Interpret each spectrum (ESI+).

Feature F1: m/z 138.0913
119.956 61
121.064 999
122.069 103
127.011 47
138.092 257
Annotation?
The ion is C8H12NO+. Eluted at 0.5 min.
Peaks:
- 121.064 C8H9O+ (loss of NH3)
- 138.092 precursor

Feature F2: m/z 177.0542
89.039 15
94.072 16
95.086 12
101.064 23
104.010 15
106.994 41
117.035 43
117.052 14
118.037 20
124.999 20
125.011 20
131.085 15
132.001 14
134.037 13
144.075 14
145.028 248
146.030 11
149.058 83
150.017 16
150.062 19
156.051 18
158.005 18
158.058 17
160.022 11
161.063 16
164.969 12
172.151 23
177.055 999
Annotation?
Likely formula C10H8O3 ([M+H]+, ion C10H9O3+). Eluted at 1.4 min.
Peaks:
- 89.039 C7H5+ (loss of C3H4O3)
- 145.028 C9H5O2+ (loss of CH4O)
- 177.055 precursor

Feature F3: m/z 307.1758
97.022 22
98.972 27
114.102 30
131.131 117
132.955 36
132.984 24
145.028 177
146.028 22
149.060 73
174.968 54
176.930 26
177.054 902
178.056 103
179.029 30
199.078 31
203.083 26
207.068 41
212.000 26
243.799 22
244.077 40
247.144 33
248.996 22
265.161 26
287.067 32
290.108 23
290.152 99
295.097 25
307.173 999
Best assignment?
Likely formula C15H22N4O3 ([M+H]+, ion C15H23N4O3+). Likely class: Cinnamic acids and derivatives. Eluted at 1.6 min.
Candidates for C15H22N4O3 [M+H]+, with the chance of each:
- 0.43 Feruloyl agmatine, COc1cc(C=CC(=O)NCCCCNC(=N)N)ccc1O
- 0.57 other
Peaks:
- 145.028 C9H5O2+
- 149.060 C9H9O2+
- 177.054 C10H9O3+
- 290.152 C15H20N3O3+ (loss of NH3)
- 307.173 precursor

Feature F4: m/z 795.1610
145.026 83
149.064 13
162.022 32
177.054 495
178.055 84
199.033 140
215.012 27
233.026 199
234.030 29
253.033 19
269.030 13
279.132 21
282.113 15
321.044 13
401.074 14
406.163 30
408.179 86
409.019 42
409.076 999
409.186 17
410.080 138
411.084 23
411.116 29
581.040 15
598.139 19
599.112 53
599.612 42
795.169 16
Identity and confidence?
The ion is C32H36NaO22+. Likely class: Organooxygen compounds. Eluted at 1.8 min.
Peaks:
- 145.026 C7H6NaO2+
- 177.054 C10H9O3+
- 233.026 C6H10NaO8+

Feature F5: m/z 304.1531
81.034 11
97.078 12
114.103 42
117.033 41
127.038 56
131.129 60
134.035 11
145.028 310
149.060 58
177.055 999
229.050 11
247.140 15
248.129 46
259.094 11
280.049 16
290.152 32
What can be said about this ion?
The ion is C17H22NO4+. Eluted at 1.8 min.
Peaks:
- 117.033 C8H5O+
- 127.038 C6H7O3+
- 145.028 C9H5O2+
- 149.060 C9H9O2+
- 177.055 C10H9O3+
- 248.129 C14H18NO3+ (loss of C3H4O)

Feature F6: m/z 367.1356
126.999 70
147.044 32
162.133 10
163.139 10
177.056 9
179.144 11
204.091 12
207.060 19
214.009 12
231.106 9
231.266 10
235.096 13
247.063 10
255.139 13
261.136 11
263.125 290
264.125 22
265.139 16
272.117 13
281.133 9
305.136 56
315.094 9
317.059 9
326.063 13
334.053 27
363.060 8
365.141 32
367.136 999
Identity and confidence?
Likely formula C16H24O8 ([M+Na]+, ion C16H24NaO8+). Likely class: Carboxylic acids and derivatives. Eluted at 1.9 min.
Peaks:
- 126.999 C3H4NaO4+
- 147.044 C9H7O2+
- 265.139 C13H22NaO4+
- 305.136 C15H22NaO5+ (loss of CH2O3)
- 367.136 precursor

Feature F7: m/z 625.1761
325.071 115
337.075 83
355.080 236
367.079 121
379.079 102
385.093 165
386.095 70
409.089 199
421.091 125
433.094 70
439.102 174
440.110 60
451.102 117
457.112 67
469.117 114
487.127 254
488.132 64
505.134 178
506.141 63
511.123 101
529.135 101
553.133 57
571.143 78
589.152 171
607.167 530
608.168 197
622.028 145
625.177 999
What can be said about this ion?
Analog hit: 5,7-dihydroxy-3-(4-hydroxyphenyl)-6,8-bis[3,4,5-trihydroxy-6-(hydroxymethyl)oxan-2-yl]chromen-4-one | O=c1c(-c2ccc(O)cc2)coc2c(C3OC(CO)C(O)C(O)C3O)c(O)c(C3OC(CO)C(O)C(O)C3O)c(O)c12 | [M+H]+ | delta +30.0106 | +CH2O. 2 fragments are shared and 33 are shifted. That gives C28H32O16 ([M+H]+). The link is tentative. Eluted at 2.0 min.
Peaks:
- 325.071 C18H13O6+
- 337.075 C12H17O11+
- 355.080 C19H15O7+
- 367.079 C20H15O7+
- 385.093 C20H17O8+
- 433.094 C17H21O13+
- 457.112 C23H21O10+
- 469.117 C17H25O15+
- 505.134 C24H25O12+
- 511.123 C26H23O11+
- 529.135 C26H25O12+ (loss of C2H8O4)
- 553.133 C28H25O12+ (loss of H8O4)
- 571.143 C28H27O13+ (loss of 3 H2O)
- 589.152 C28H29O14+ (loss of 2 H2O)
- 607.167 C28H31O15+ (loss of H2O)
- 625.177 precursor

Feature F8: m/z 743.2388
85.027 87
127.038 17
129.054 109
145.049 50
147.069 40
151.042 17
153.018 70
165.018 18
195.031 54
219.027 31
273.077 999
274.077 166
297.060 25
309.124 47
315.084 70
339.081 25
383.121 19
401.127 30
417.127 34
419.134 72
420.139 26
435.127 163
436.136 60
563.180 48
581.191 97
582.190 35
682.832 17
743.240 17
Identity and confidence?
Likely formula C33H42O19 ([M+H]+, ion C33H43O19+). Likely class: Flavonoids. Eluted at 2.0 min.
Peaks:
- 129.054 C6H9O3+
- 145.049 C6H9O4+
- 153.018 C7H5O4+
- 273.077 C15H13O5+
- 315.084 C17H15O6+
- 419.134 C21H23O9+
- 435.127 C21H23O10+
- 743.240 precursor

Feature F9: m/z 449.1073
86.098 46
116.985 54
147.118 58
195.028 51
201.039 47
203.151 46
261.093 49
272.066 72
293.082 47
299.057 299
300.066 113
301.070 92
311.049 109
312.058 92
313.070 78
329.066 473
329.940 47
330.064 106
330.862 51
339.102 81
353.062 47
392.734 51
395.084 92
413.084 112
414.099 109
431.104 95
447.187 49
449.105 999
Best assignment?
The ion is C21H21O11+. May be an in-source fragment. Eluted at 2.2 min.
Peaks:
- 147.118 C11H15+
- 195.028 C9H7O5+
- 201.039 C8H9O6+
- 261.093 C18H13O2+
- 293.082 C18H13O4+
- 299.057 C16H11O6+
- 301.070 C16H13O6+
- 313.070 C17H13O6+
- 329.066 C17H13O7+
- 353.062 C19H13O7+ (loss of C2H8O4)
- 413.084 C21H17O9+ (loss of 2 H2O)
- 449.105 precursor

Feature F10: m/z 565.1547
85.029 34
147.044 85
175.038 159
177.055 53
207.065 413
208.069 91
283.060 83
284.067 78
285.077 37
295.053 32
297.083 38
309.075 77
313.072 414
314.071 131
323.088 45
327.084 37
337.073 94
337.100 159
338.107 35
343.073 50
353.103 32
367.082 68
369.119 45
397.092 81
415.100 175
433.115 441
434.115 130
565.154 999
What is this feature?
The ion is C26H29O14+. Eluted at 2.4 min.
Peaks:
- 85.029 C4H5O2+
- 147.044 C9H7O2+
- 175.038 C10H7O3+
- 177.055 C10H9O3+
- 207.065 C11H11O4+
- 283.060 C16H11O5+
- 285.077 C16H13O5+
- 297.083 C10H17O10+
- 309.075 C18H13O5+
- 313.072 C17H13O6+
- 327.084 C18H15O6+
- 353.103 C20H17O6+
- 367.082 C20H15O7+
- 369.119 C17H21O9+
- 397.092 C21H17O8+
- 415.100 C21H19O9+
- 433.115 C21H21O10+
- 565.154 precursor

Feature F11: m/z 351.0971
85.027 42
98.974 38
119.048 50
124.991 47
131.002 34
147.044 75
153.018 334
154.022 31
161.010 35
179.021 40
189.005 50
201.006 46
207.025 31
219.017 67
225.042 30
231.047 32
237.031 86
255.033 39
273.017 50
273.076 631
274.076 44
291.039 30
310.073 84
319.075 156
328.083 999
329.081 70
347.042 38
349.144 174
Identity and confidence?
Unassigned. Eluted at 2.6 min.

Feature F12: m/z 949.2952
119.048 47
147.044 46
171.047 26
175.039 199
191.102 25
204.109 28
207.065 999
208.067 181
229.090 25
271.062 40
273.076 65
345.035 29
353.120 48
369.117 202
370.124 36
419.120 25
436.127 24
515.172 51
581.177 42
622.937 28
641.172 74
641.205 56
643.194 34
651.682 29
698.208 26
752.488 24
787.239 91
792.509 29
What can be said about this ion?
Likely formula C44H52O23 ([M+H]+, ion C44H53O23+). Eluted at 3.0 min.
Peaks:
- 119.048 C8H7O+
- 147.044 C9H7O2+
- 175.039 C10H7O3+
- 207.065 C11H11O4+
- 273.076 C15H13O5+
- 353.120 C17H21O8+
- 369.117 C17H21O9+
- 641.205 C29H37O16+
- 787.239 C38H43O18+

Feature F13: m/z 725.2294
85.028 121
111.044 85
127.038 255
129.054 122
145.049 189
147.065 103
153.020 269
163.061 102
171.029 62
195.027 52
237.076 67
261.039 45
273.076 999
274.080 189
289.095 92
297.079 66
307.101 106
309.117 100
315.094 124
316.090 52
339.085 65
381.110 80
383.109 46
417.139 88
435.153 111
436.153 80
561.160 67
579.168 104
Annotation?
[M+H]+ of C33H40O18. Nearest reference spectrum Melitidin, CC1OC(OC2C(Oc3cc(O)c4c(c3)OC(c3ccc(O)cc3)CC4=O)OC(COC(=O)CC(C)(O)CC(=O)O)C(O)C2O)C(O)C(O)C1O; the fit is partial, so an isomer is as likely. (Phenylpropanoids and polyketides > Flavonoids). Eluted at 3.1 min.
Peaks:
- 85.028 C4H5O2+
- 111.044 C6H7O2+
- 127.038 C6H7O3+
- 129.054 C6H9O3+
- 145.049 C6H9O4+
- 147.065 C6H11O4+
- 163.061 C6H11O5+
- 171.029 C7H7O5+
- 195.027 C9H7O5+
- 237.076 C12H13O5+
- 261.039 C13H9O6+
- 273.076 C15H13O5+
- 297.079 C10H17O10+
- 307.101 C12H19O9+
- 339.085 C19H15O6+
- 417.139 C18H25O11+
- 561.160 C27H29O13+
- 579.168 C27H31O14+

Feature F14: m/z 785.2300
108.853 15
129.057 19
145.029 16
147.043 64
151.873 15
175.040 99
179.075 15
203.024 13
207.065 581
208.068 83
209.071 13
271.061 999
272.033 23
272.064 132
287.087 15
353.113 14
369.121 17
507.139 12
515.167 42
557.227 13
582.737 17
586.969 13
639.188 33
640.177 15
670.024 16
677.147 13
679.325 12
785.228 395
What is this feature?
Likely formula C38H40O18 ([M+H]+, ion C38H41O18+). Likely class: Flavonoids. Eluted at 3.6 min.
Candidates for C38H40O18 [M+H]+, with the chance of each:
- 0.12 COc1cc(C=CC(=O)OC2C(Oc3cc(O)c4c(=O)cc(-c5ccc(O)cc5)oc4c3)OC(COC3OC(C)C(O)C(O)C3O)C(O)C2O)cc(OC)c1O (in silico)
- 0.10 COc1cc(C=CC(=O)OCC2OC(Oc3cc(O)c4c(=O)cc(-c5ccc(O)cc5)oc4c3)C(OC3OC(C)C(O)C(O)C3O)C(O)C2O)cc(OC)c1O (in silico)
- 0.78 other
Peaks:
- 147.043 C9H7O2+
- 175.040 C10H7O3+
- 207.065 C11H11O4+
- 271.061 C15H11O5+
- 515.167 C30H27O8+
- 785.228 precursor

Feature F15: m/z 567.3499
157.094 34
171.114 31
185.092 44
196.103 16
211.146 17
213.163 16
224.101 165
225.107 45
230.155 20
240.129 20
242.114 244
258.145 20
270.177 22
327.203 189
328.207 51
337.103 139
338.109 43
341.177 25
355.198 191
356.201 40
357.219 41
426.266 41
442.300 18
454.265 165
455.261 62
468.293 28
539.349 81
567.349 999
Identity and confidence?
Likely formula C27H46N6O7 ([M+H]+, ion C27H47N6O7+). Likely class: Carboxylic acids and derivatives. Eluted at 3.7 min.
Candidates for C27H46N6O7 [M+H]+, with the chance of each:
- 0.09 Cyclo(glycylleucylvalylleucylprolylseryl), CC(C)CC1N=C(O)C(C(C)C)N=C(O)C(CC(C)C)N=C(O)CN=C(O)C(CO)N=C(O)C2CCCN2C1=O
- 0.06 CCC(C)C1NC(=O)CNC(=O)C(CO)NC(=O)C2CCCN2C(=O)C(C(C)CC)NC(=O)C(C(C)C)NC1=O (in silico)
- 0.85 other
Peaks:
- 171.114 C8H15N2O2+
- 185.092 C8H13N2O3+
- 211.146 C11H19N2O2+
- 213.163 C16H21+
- 230.155 C15H20NO+
- 240.129 C6H18N5O5+
- 242.114 C10H16N3O4+
- 258.145 C11H20N3O4+
- 270.177 C8H24N5O5+
- 327.203 C15H27N4O4+
- 337.103 C15H17N2O7+
- 341.177 C10H25N6O7+
- 355.198 C16H27N4O5+
- 442.300 C21H40N5O5+
- 454.265 C21H36N5O6+
- 567.349 precursor

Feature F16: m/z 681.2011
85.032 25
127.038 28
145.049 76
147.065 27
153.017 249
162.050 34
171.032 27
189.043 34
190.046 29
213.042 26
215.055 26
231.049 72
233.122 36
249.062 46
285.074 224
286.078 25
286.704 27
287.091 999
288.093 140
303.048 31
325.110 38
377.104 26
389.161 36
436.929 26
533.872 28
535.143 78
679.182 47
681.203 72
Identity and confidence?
Likely formula C31H36O17 ([M+H]+, ion C31H37O17+). Likely class: Flavonoids. Eluted at 3.9 min.
Candidates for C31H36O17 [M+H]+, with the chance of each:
- 0.14 COc1ccc(C2CC(=O)c3c(O)cc(OC4OC(COC(=O)CC(=O)O)C(O)C(O)C4OC4OC(C)C(O)C(O)C4O)cc3O2)cc1 (in silico)
- 0.86 other
Peaks:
- 145.049 C6H9O4+
- 153.017 C7H5O4+
- 231.049 C9H11O7+
- 249.062 C9H13O8+
- 285.074 C16H13O5+
- 287.091 C16H15O5+
- 535.143 C25H27O13+
- 681.203 precursor

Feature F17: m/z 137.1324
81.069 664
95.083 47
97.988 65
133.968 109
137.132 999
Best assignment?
The ion is C10H17+. Eluted at 5.2 min.
Peaks:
- 81.069 C6H9+ (loss of C4H8)
- 137.132 precursor

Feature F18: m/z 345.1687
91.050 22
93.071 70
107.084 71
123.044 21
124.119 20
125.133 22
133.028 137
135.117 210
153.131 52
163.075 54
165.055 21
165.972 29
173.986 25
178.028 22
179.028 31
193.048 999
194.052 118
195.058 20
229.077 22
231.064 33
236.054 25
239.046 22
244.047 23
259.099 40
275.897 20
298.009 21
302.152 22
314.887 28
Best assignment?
The ion is C20H25O5+. Likely class: Coumarins and derivatives. Eluted at 5.7 min.
Candidates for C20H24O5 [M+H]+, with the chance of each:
- 0.10 COc1cc2ccc(=O)oc2cc1OCC=C(C)CCC=C(C)CO
- 0.07 C=C(C)C(O)CCC(C)=CCOc1cc2oc(=O)ccc2cc1OC
- 0.83 other
Peaks:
- 93.071 C7H9+
- 107.084 C8H11+
- 133.028 C8H5O2+
- 135.117 C10H15+
- 163.075 C10H11O2+
- 193.048 C10H9O4+

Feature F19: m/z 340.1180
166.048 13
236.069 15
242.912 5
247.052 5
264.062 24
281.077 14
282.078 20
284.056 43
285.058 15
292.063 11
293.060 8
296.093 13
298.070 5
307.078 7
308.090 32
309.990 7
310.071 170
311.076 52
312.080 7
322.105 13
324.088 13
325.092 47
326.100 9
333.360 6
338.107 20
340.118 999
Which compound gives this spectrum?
Likely formula C19H17NO5 ([M+H]+, ion C19H18NO5+). Likely class: Quinolines and derivatives. Eluted at 5.9 min.
Candidates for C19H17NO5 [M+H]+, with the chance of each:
- 0.20 COc1c(O)ccc2c(=O)c3c(O)cc4c(c3[nH]c12)C=CC(C)(C)O4
- 0.05 Citracridone III, Cn1c2c(O)c(O)ccc2c(=O)c2c(O)cc3c(c21)C=CC(C)(C)O3
- 0.75 other
Peaks:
- 236.069 C15H10NO2+
- 282.078 C16H12NO4+ (loss of C3H6O)
- 284.056 C15H10NO5+ (loss of C4H8)
- 296.093 C17H14NO4+ (loss of C2H4O)
- 308.090 C18H14NO4+ (loss of CH4O)
- 310.071 C17H12NO5+ (loss of C2H6)
- 322.105 C19H16NO4+ (loss of H2O)
- 324.088 C18H14NO5+ (loss of CH4)
- 326.100 C18H16NO5+ (loss of CH2)
- 340.118 precursor

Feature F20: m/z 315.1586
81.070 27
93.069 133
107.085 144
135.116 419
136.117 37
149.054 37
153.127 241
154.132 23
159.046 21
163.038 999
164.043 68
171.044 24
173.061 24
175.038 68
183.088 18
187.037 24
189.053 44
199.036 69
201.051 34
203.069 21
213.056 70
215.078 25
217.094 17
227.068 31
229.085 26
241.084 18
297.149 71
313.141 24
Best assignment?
The ion is C19H23O4+. Eluted at 6.1 min.
Peaks:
- 93.069 C7H9+
- 107.085 C8H11+
- 135.116 C10H15+
- 153.127 C10H17O+
- 163.038 C9H7O3+
- 175.038 C10H7O3+
- 189.053 C11H9O3+
- 213.056 C13H9O3+
- 297.149 C19H21O3+ (loss of H2O)

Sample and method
Sample origin: Citrus sinensis
MS platform: maXis 4G
Preparation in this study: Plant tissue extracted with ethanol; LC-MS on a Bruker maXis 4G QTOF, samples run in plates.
Health: Survivor
Material: Leaf
Strain: Hamlin
Genotype: rootstock: Swingle
Hlb disease rating: 1.5
Data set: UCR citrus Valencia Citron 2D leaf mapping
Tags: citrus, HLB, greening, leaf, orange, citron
